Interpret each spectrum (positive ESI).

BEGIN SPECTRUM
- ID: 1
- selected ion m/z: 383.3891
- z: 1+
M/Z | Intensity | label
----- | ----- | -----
363.051 | 0.05 | 
176.084 | 0.05 | 
137.133 | 0.11 | C10H17+
125.133 | 0.07 | C9H17+
123.117 | 0.21 | C9H15+
111.117 | 0.34 | C8H15+
109.101 | 0.52 | C8H13+
97.101 | 0.49 | C7H13+
95.086 | 1.00 | C7H11+
85.101 | 0.06 | C6H13+
83.086 | 0.36 | C6H11+
81.070 | 0.67 | C6H9+
END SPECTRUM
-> Composition C25H51O2+; not identified further. Confidence 0.99. It comes off at 8.7 min.

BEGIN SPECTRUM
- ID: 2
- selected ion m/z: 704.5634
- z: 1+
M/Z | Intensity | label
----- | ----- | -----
676.423 | 0.03 | 
606.516 | 0.03 | 
563.501 | 0.05 | C36H67O4+ (loss of C3H11NO5)
542.516 | 0.42 | C33H68NO4+ (loss of C6H10O5)
524.504 | 1.00 | C33H66NO3+ (loss of C6H12O6)
511.492 | 0.10 | 
510.485 | 0.06 | 
506.494 | 0.20 | C33H64NO2+ (loss of C6H14O7)
498.782 | 0.03 | 
339.080 | 0.03 | 
284.295 | 0.13 | C18H38NO+
270.279 | 0.12 | C17H36NO+
266.285 | 0.08 | C18H36N+
256.264 | 0.06 | C16H34NO+
253.988 | 0.03 | 
252.269 | 0.06 | C17H34N+
240.268 | 0.03 | 
238.253 | 0.03 | 
221.801 | 0.03 | 
181.958 | 0.03 | 
141.037 | 0.04 | 
140.035 | 0.13 | C6H6NO3+
123.117 | 0.03 | 
115.086 | 0.04 | 
111.117 | 0.04 | 
109.101 | 0.06 | C8H13+
97.101 | 0.05 | C7H13+
95.086 | 0.09 | C7H11+
83.086 | 0.03 | 
81.070 | 0.07 | C6H9+
END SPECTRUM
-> C39H78NO9+; most likely C39H77NO9 as [M+H]+. No structure assigned. Class: Sphingolipids. Confidence 0.95. It comes off at 8.7 min.

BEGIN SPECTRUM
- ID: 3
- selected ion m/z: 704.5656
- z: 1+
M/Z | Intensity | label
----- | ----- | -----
621.287 | 0.03 | 
606.514 | 0.03 | 
563.503 | 0.05 | C36H67O4+ (loss of C3H11NO5)
542.593 | 0.04 | 
542.514 | 0.39 | C33H68NO4+ (loss of C6H10O5)
524.504 | 1.00 | C33H66NO3+ (loss of C6H12O6)
514.391 | 0.03 | 
506.493 | 0.25 | C33H64NO2+ (loss of C6H14O7)
341.831 | 0.03 | 
312.289 | 0.03 | 
286.982 | 0.03 | 
284.296 | 0.08 | C18H38NO+
270.279 | 0.20 | C17H36NO+
266.285 | 0.07 | C18H36N+
256.264 | 0.05 | C16H34NO+
254.247 | 0.04 | C16H32NO+
252.269 | 0.11 | C17H34N+
243.172 | 0.03 | 
242.912 | 0.02 | 
240.269 | 0.03 | 
238.254 | 0.05 | C16H32N+
140.034 | 0.04 | 
109.102 | 0.07 | C8H13+
106.116 | 0.03 | 
97.101 | 0.04 | C7H13+
95.086 | 0.09 | C7H11+
83.086 | 0.04 | C6H11+
81.070 | 0.07 | C6H9+
END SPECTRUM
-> C39H78NO9+; most likely C39H77NO9 as [M+H]+. No structure assigned. Class: Sphingolipids. Confidence 0.97. It comes off at 8.8 min.

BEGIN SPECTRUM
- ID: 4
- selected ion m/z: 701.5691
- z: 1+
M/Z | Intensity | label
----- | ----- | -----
683.557 | 0.23 | C39H75N2O7+ (loss of H2O)
412.306 | 0.18 | C23H42NO5+
398.288 | 0.04 | 
394.296 | 0.11 | 
367.300 | 0.03 | 
364.285 | 0.30 | C22H38NO3+
352.285 | 0.28 | C21H38NO3+
350.270 | 0.07 | C21H36NO3+
346.275 | 0.06 | C22H36NO2+
338.272 | 0.03 | 
334.275 | 0.15 | C21H36NO2+
272.259 | 0.06 | C16H34NO2+
254.248 | 0.05 | C16H32NO+
237.220 | 0.02 | 
208.226 | 0.02 | 
149.133 | 0.04 | 
144.066 | 1.00 | C6H10NO3+
138.055 | 0.02 | 
126.055 | 0.44 | C6H8NO2+
125.097 | 0.03 | 
113.072 | 0.03 | 
110.024 | 0.03 | 
109.028 | 0.06 | C6H5O2+
108.045 | 0.03 | 
99.044 | 0.03 | 
98.060 | 0.05 | C5H8NO+
97.101 | 0.03 | 
97.028 | 0.03 | 
96.045 | 0.34 | C5H6NO+
95.086 | 0.02 | 
91.905 | 0.03 | 
84.045 | 0.33 | C4H6NO+
81.034 | 0.02 | 
END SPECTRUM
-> Ion C39H77N2O8+; neutral C39H76N2O8, RDBE 3; structure open. It comes off at 8.8 min.

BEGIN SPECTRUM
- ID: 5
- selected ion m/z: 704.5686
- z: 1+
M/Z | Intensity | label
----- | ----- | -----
636.424 | 0.05 | 
606.513 | 0.04 | 
563.505 | 0.03 | 
542.516 | 0.39 | C33H68NO4+ (loss of C6H10O5)
524.504 | 1.00 | C33H66NO3+ (loss of C6H12O6)
506.493 | 0.24 | C33H64NO2+ (loss of C6H14O7)
488.484 | 0.03 | 
472.665 | 0.02 | 
312.292 | 0.02 | 
302.305 | 0.03 | 
288.290 | 0.03 | 
284.295 | 0.10 | C18H38NO+
274.962 | 0.02 | 
270.280 | 0.16 | C17H36NO+
268.266 | 0.03 | 
266.285 | 0.08 | C18H36N+
264.270 | 0.05 | C18H34N+
263.072 | 0.02 | 
256.264 | 0.10 | C16H34NO+
254.248 | 0.05 | C16H32NO+
252.270 | 0.09 | C17H34N+
244.965 | 0.02 | 
238.253 | 0.08 | C16H32N+
199.163 | 0.02 | 
123.117 | 0.03 | 
121.101 | 0.02 | 
109.101 | 0.06 | C8H13+
97.101 | 0.07 | C7H13+
95.086 | 0.10 | C7H11+
83.086 | 0.04 | C6H11+
81.070 | 0.08 | C6H9+
END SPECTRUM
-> C39H78NO9+; most likely C39H77NO9 as [M+H]+. No structure assigned. Class: Sphingolipids. Confidence 0.96. It comes off at 8.9 min.

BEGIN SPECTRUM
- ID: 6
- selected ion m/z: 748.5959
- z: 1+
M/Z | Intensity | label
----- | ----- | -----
607.718 | 0.02 | 
586.541 | 0.43 | C35H72NO5+ (loss of C6H10O5)
568.531 | 1.00 | C35H70NO4+ (loss of C6H12O6)
550.520 | 0.76 | C35H68NO3+ (loss of C6H14O7)
532.508 | 0.16 | 
473.405 | 0.02 | 
302.305 | 0.07 | C18H40NO2+
302.270 | 0.03 | 
284.295 | 0.59 | C18H38NO+
284.260 | 0.07 | C17H34NO2+
266.284 | 0.34 | C18H36N+
266.252 | 0.03 | 
254.285 | 0.07 | C17H36N+
239.236 | 0.03 | 
137.133 | 0.03 | 
123.117 | 0.04 | 
111.117 | 0.04 | 
109.101 | 0.08 | C8H13+
97.101 | 0.10 | C7H13+
95.086 | 0.23 | C7H11+
83.086 | 0.10 | C6H11+
81.070 | 0.14 | C6H9+
END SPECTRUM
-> [M+H]+ of HexCer 35:0;O4, C41H81NO10. Confidence 0.96. It comes off at 8.9 min.

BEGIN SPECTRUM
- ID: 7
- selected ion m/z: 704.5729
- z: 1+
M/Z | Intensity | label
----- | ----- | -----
636.422 | 0.04 | 
542.515 | 0.37 | C33H68NO4+ (loss of C6H10O5)
524.505 | 1.00 | C33H66NO3+ (loss of C6H12O6)
506.494 | 0.28 | C33H64NO2+ (loss of C6H14O7)
497.481 | 0.02 | 
488.478 | 0.05 | 
378.260 | 0.03 | 
326.306 | 0.02 | 
312.290 | 0.03 | 
298.312 | 0.03 | 
284.294 | 0.14 | C18H38NO+
282.278 | 0.03 | 
270.280 | 0.18 | C17H36NO+
268.263 | 0.02 | 
266.285 | 0.05 | C18H36N+
256.264 | 0.11 | C16H34NO+
254.249 | 0.03 | 
252.269 | 0.13 | C17H34N+
240.233 | 0.03 | 
238.254 | 0.03 | 
135.117 | 0.03 | 
123.117 | 0.04 | C9H15+
118.040 | 0.02 | 
109.101 | 0.06 | C8H13+
97.101 | 0.05 | C7H13+
95.085 | 0.10 | C7H11+
83.086 | 0.06 | C6H11+
81.070 | 0.09 | C6H9+
END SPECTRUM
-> C39H78NO9+; most likely C39H77NO9 as [M+H]+. No structure assigned. Class: Sphingolipids. Confidence 0.97. It comes off at 8.9 min.

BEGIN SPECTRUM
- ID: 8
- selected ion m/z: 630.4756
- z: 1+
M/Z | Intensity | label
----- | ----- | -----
612.465 | 0.11 | C35H66NO5S+ (loss of H2O)
427.082 | 0.03 | 
344.226 | 1.00 | C18H34NO3S+
302.803 | 0.03 | 
268.263 | 0.05 | C17H34NO+
262.253 | 0.59 | C18H32N+
245.228 | 0.09 | C18H29+
212.094 | 0.03 | 
187.044 | 0.05 | 
176.038 | 0.06 | C6H10NO3S+
175.150 | 0.03 | 
164.038 | 0.10 | C5H10NO3S+
163.149 | 0.03 | 
162.972 | 0.03 | 
161.133 | 0.05 | C12H17+
150.022 | 0.18 | C4H8NO3S+
147.117 | 0.03 | 
133.101 | 0.08 | C10H13+
131.829 | 0.03 | 
124.006 | 0.11 | C2H6NO3S+
121.102 | 0.07 | 
119.086 | 0.10 | C9H11+
109.101 | 0.06 | C8H13+
107.085 | 0.03 | 
105.070 | 0.12 | C8H9+
97.101 | 0.09 | C7H13+
96.863 | 0.03 | 
95.086 | 0.08 | C7H11+
94.065 | 0.07 | C6H8N+
93.070 | 0.06 | C7H9+
91.054 | 0.07 | C7H7+
83.086 | 0.07 | C6H11+
82.065 | 0.07 | C5H8N+
81.070 | 0.10 | C6H9+
80.050 | 0.09 | C5H6N+
79.054 | 0.06 | C6H7+
END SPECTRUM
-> C35H68NO6S+; most likely C35H67NO6S as [M+H]+. No structure assigned. Class: Fatty Acyls. Confidence 0.96. It comes off at 8.9 min.
Structure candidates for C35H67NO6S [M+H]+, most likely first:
CCCCCCCCCC=CCCC=CC(O)C(CS(=O)(=O)O)NC(=O)C(O)CCCCCCCCCCCCCCC, p=30%
CCCCCCCCCC=CCCC=CC(O)C(CS(=O)(=O)O)NC(=O)C(O)CCCCCCCCCCCCC(C)C (in silico), p=3%
not listed, p=67%

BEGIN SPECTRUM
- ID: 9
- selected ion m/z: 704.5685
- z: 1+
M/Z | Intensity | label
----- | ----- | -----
660.518 | 0.08 | 
542.516 | 0.41 | C33H68NO4+ (loss of C6H10O5)
524.504 | 1.00 | C33H66NO3+ (loss of C6H12O6)
506.493 | 0.21 | C33H64NO2+ (loss of C6H14O7)
378.263 | 0.14 | C22H36NO4+
349.236 | 0.02 | 
326.305 | 0.02 | 
288.292 | 0.02 | 
284.294 | 0.13 | C18H38NO+
282.281 | 0.03 | 
280.303 | 0.02 | 
270.280 | 0.14 | C17H36NO+
268.264 | 0.03 | 
266.285 | 0.07 | C18H36N+
264.270 | 0.03 | 
256.264 | 0.06 | C16H34NO+
254.285 | 0.02 | 
252.269 | 0.09 | C17H34N+
240.234 | 0.02 | 
238.254 | 0.04 | 
123.117 | 0.03 | 
111.117 | 0.02 | 
109.101 | 0.04 | C8H13+
97.102 | 0.05 | C7H13+
95.086 | 0.07 | C7H11+
83.086 | 0.04 | C6H11+
81.070 | 0.08 | C6H9+
END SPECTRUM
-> C39H78NO9+; most likely C39H77NO9 as [M+H]+. No structure assigned. Class: Sphingolipids. Confidence 0.96. It comes off at 8.9 min.

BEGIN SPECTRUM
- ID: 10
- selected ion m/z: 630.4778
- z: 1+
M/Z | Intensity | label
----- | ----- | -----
612.466 | 0.13 | C35H66NO5S+ (loss of H2O)
594.455 | 0.06 | C35H64NO4S+ (loss of 2 H2O)
550.481 | 0.04 | 
344.226 | 1.00 | C18H34NO3S+
286.274 | 0.03 | 
268.264 | 0.04 | C17H34NO+
264.270 | 0.03 | 
262.254 | 0.55 | C18H32N+
259.240 | 0.03 | 
245.227 | 0.11 | C18H29+
187.043 | 0.06 | C8H11O3S+
176.038 | 0.07 | C6H10NO3S+
164.037 | 0.10 | C5H10NO3S+
161.133 | 0.03 | 
150.022 | 0.21 | C4H8NO3S+
149.133 | 0.04 | 
147.118 | 0.04 | C11H15+
137.133 | 0.03 | 
135.117 | 0.04 | 
133.102 | 0.11 | C10H13+
124.007 | 0.11 | C2H6NO3S+
121.102 | 0.07 | 
119.086 | 0.11 | C9H11+
109.101 | 0.09 | C8H13+
107.086 | 0.04 | C8H11+
105.070 | 0.16 | C8H9+
97.101 | 0.09 | C7H13+
95.086 | 0.14 | C7H11+
94.065 | 0.07 | C6H8N+
93.070 | 0.05 | C7H9+
91.054 | 0.08 | C7H7+
83.086 | 0.09 | C6H11+
82.065 | 0.06 | C5H8N+
81.070 | 0.12 | C6H9+
80.050 | 0.11 | C5H6N+
79.054 | 0.07 | C6H7+
END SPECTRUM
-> C35H68NO6S+; most likely C35H67NO6S as [M+H]+. No structure assigned. Confidence 0.96. It comes off at 8.9 min.
Structure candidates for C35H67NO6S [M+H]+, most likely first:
CCCCCCCCCC=CCCC=CC(O)C(CS(=O)(=O)O)NC(=O)C(O)CCCCCCCCCCCCCCC, p=30%
CCCCCCCCCC=CCCC=CC(O)C(CS(=O)(=O)O)NC(=O)C(O)CCCCCCCCCCCCC(C)C (in silico), p=3%
not listed, p=67%

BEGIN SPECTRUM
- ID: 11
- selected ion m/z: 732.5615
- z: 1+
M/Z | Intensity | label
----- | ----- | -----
664.457 | 0.06 | 
570.510 | 0.30 | C34H68NO5+ (loss of C6H10O5)
552.499 | 1.00 | C34H66NO4+ (loss of C6H12O6)
534.487 | 0.11 | C34H64NO3+ (loss of C6H14O7)
516.477 | 0.09 | 
356.279 | 0.04 | C20H38NO4+
316.284 | 0.03 | 
314.271 | 0.03 | 
298.275 | 0.12 | C18H36NO2+
280.264 | 0.38 | C18H34NO+
272.260 | 0.08 | C16H34NO2+
266.249 | 0.03 | 
263.237 | 0.10 | C18H31O+
262.253 | 0.54 | C18H32N+
245.226 | 0.03 | 
135.117 | 0.03 | 
133.101 | 0.04 | 
121.101 | 0.05 | 
119.086 | 0.04 | 
111.117 | 0.02 | 
109.101 | 0.04 | C8H13+
108.081 | 0.03 | 
107.085 | 0.03 | 
105.070 | 0.04 | 
97.101 | 0.05 | C7H13+
95.086 | 0.09 | C7H11+
93.070 | 0.05 | C7H9+
91.905 | 0.03 | 
91.054 | 0.03 | 
90.055 | 0.02 | 
83.086 | 0.05 | C6H11+
83.049 | 0.03 | 
81.070 | 0.08 | C6H9+
79.055 | 0.03 | 
END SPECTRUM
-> C40H78NO10+; most likely C40H77NO10 as [M+H]+. No structure assigned. Class: Sphingolipids. Confidence 0.96. It comes off at 9.0 min.

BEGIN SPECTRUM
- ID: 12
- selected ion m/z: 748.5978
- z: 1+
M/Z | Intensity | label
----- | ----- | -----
723.966 | 0.05 | 
586.542 | 0.39 | C35H72NO5+ (loss of C6H10O5)
568.531 | 1.00 | C35H70NO4+ (loss of C6H12O6)
550.520 | 0.61 | C35H68NO3+ (loss of C6H14O7)
534.486 | 0.04 | 
532.508 | 0.13 | 
302.305 | 0.08 | C18H40NO2+
284.295 | 0.42 | C18H38NO+
282.281 | 0.05 | C18H36NO+
266.284 | 0.22 | C18H36N+
266.250 | 0.04 | 
123.117 | 0.05 | C9H15+
111.117 | 0.05 | C8H15+
109.101 | 0.10 | C8H13+
97.102 | 0.10 | C7H13+
95.086 | 0.19 | C7H11+
91.905 | 0.08 | 
83.086 | 0.10 | C6H11+
81.070 | 0.15 | C6H9+
END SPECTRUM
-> [M+H]+ of HexCer 35:0;O4, C41H81NO10. Confidence 0.96. It comes off at 9.0 min.

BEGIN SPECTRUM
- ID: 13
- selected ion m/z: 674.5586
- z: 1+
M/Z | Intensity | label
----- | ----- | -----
512.504 | 0.29 | C32H66NO3+ (loss of C6H10O5)
494.494 | 1.00 | C32H64NO2+ (loss of C6H12O6)
476.483 | 0.06 | C32H62NO+ (loss of C6H14O7)
298.311 | 0.02 | 
288.291 | 0.06 | C17H38NO2+
270.280 | 0.31 | C17H36NO+
252.269 | 0.19 | C17H34N+
242.248 | 0.22 | C15H32NO+
109.101 | 0.04 | C8H13+
97.101 | 0.03 | 
95.086 | 0.07 | C7H11+
83.086 | 0.04 | C6H11+
81.070 | 0.05 | C6H9+
END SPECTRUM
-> C38H76NO8+; most likely C38H75NO8 as [M+H]+. No structure assigned. Class: Sphingolipids. Confidence 0.98. It comes off at 9.2 min.

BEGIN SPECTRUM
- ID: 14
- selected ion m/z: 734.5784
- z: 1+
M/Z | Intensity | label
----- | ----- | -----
572.526 | 0.24 | C34H70NO5+ (loss of C6H10O5)
554.515 | 1.00 | C34H68NO4+ (loss of C6H12O6)
536.504 | 0.19 | C34H66NO3+ (loss of C6H14O7)
518.493 | 0.04 | 
318.300 | 0.02 | 
314.270 | 0.03 | 
300.290 | 0.24 | C18H38NO2+
282.280 | 0.79 | C18H36NO+
272.259 | 0.07 | C16H34NO2+
270.279 | 0.06 | C17H36NO+
265.253 | 0.11 | C18H33O+
264.269 | 0.39 | C18H34N+
254.284 | 0.02 | 
252.269 | 0.10 | C17H34N+
135.117 | 0.03 | 
121.102 | 0.04 | 
109.101 | 0.03 | 
97.101 | 0.03 | 
95.086 | 0.04 | C7H11+
93.070 | 0.02 | 
90.055 | 0.03 | 
86.060 | 0.06 | C4H8NO+
83.086 | 0.03 | 
81.070 | 0.03 | 
END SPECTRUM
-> C40H80NO10+; most likely C40H79NO10 as [M+H]+. No structure assigned. Confidence 0.99. It comes off at 9.2 min.

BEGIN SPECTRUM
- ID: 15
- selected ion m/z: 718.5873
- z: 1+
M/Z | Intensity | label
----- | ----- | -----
556.531 | 0.38 | C34H70NO4+ (loss of C6H10O5)
556.449 | 0.02 | 
538.520 | 1.00 | C34H68NO3+ (loss of C6H12O6)
520.509 | 0.21 | C34H66NO2+ (loss of C6H14O7)
312.290 | 0.05 | C19H38NO2+
288.290 | 0.02 | 
286.274 | 0.02 | 
270.279 | 0.31 | C17H36NO+
268.264 | 0.06 | C17H34NO+
252.269 | 0.17 | C17H34N+
240.268 | 0.02 | 
123.117 | 0.02 | 
109.101 | 0.05 | C8H13+
97.101 | 0.04 | C7H13+
95.086 | 0.07 | C7H11+
83.086 | 0.05 | C6H11+
81.070 | 0.07 | C6H9+
END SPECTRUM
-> C40H80NO9+; most likely C40H79NO9 as [M+H]+. No structure assigned. Confidence 0.96. It comes off at 9.2 min.

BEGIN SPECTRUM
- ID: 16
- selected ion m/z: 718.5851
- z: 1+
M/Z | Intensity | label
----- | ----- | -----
556.531 | 0.42 | C34H70NO4+ (loss of C6H10O5)
538.520 | 1.00 | C34H68NO3+ (loss of C6H12O6)
520.510 | 0.20 | C34H66NO2+ (loss of C6H14O7)
312.290 | 0.04 | C19H38NO2+
294.280 | 0.02 | 
288.290 | 0.04 | C17H38NO2+
286.273 | 0.03 | 
284.294 | 0.02 | 
270.280 | 0.31 | C17H36NO+
268.264 | 0.07 | C17H34NO+
252.269 | 0.18 | C17H34N+
240.268 | 0.03 | 
123.117 | 0.03 | 
109.101 | 0.05 | C8H13+
97.101 | 0.04 | C7H13+
95.086 | 0.07 | C7H11+
83.086 | 0.05 | C6H11+
81.070 | 0.08 | C6H9+
END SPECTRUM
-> C40H80NO9+; most likely C40H79NO9 as [M+H]+. No structure assigned. Confidence 0.96. It comes off at 9.2 min.

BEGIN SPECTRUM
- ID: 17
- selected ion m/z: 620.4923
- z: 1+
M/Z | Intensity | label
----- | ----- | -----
602.484 | 0.11 | C34H68NO5S+ (loss of H2O)
588.460 | 0.09 | 
584.473 | 0.06 | C34H66NO4S+ (loss of 2 H2O)
559.452 | 0.03 | 
556.438 | 0.04 | 
500.466 | 0.04 | 
436.416 | 0.13 | C28H54NO2+ (loss of C6H16O4S)
366.269 | 0.04 | C18H40NO4S+
352.253 | 0.33 | C17H38NO4S+
348.257 | 0.04 | 
334.242 | 0.44 | C17H36NO3S+
264.269 | 0.06 | C18H34N+
252.269 | 0.05 | C17H34N+
178.050 | 0.12 | 
150.056 | 0.04 | C8H8NO2+
140.069 | 0.03 | 
124.006 | 0.20 | C2H6NO3S+
122.032 | 0.06 | 
121.029 | 1.00 | C7H5O2+
109.101 | 0.06 | C8H13+
97.101 | 0.03 | 
95.086 | 0.06 | C7H11+
83.086 | 0.03 | 
81.070 | 0.05 | C6H9+
END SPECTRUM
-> Tentative composition C34H70NO6S+. Confidence 0.65. It comes off at 9.3 min.
Structure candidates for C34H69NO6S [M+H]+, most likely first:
Sulfobacin A, CC(C)CCCCCCCCCCCC(O)CC(=O)NC(CS(=O)(=O)O)C(O)CCCCCCCCCCCC(C)C, p=21%
CCCCCCCCCCCCCCCC(O)C(=O)NC(CS(=O)(=O)O)C(O)CCCCCCCCCCCCCC, p=6%
not listed, p=73%

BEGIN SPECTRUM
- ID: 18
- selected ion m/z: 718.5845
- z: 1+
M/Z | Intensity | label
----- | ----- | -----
577.524 | 0.03 | 
556.531 | 0.45 | C34H70NO4+ (loss of C6H10O5)
538.520 | 1.00 | C34H68NO3+ (loss of C6H12O6)
520.509 | 0.18 | C34H66NO2+ (loss of C6H14O7)
326.305 | 0.03 | 
288.289 | 0.04 | C17H38NO2+
284.295 | 0.17 | C18H38NO+
270.280 | 0.15 | C17H36NO+
266.285 | 0.10 | C18H36N+
254.249 | 0.04 | 
252.269 | 0.10 | C17H34N+
240.269 | 0.03 | 
149.133 | 0.02 | 
123.117 | 0.03 | 
111.117 | 0.02 | 
109.101 | 0.05 | C8H13+
97.101 | 0.04 | 
95.086 | 0.10 | C7H11+
91.904 | 0.02 | 
83.086 | 0.04 | C6H11+
81.070 | 0.06 | C6H9+
END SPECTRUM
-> C40H80NO9+; most likely C40H79NO9 as [M+H]+. No structure assigned. Confidence 0.94. It comes off at 9.3 min.

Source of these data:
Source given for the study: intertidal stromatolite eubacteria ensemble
Acquired on: Q Exactive
Preparation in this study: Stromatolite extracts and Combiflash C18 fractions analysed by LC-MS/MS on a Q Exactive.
Setting: intertidal pool
Dataset: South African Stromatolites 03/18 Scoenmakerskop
